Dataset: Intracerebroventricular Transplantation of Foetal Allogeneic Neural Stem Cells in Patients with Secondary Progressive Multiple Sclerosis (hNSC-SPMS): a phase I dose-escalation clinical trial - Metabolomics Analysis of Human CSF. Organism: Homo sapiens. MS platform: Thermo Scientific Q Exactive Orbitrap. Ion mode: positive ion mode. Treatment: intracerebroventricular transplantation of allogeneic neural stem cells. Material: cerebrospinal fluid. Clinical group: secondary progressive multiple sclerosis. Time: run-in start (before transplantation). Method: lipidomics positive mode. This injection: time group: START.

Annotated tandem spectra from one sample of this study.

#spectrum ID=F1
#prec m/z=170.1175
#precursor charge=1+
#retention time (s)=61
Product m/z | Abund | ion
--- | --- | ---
170.117 | 100 | precursor
126.092 | 32 | C7H12NO+
134.073 | 11 | C9H10O+•
152.108 | 11 | C9H14NO+
52.985 | 7 | 
$$$$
The ion is C9H16NO2+. Confidence 0.99.

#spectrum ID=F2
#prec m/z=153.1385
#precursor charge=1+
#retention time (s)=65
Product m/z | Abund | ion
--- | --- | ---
153.139 | 100 | precursor
108.081 | 6 | C7H10N+
124.099 | 5 | 
65.024 | 4 | 
54.947 | 4 | 
$$$$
The ion is C9H17N2+. Confidence 0.97.

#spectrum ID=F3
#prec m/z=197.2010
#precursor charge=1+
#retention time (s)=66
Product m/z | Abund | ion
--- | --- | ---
197.201 | 100 | precursor
71.086 | 31 | C5H11+
100.112 | 20 | C6H14N+
$$$$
The ion is C12H25N2+. Confidence 0.99.
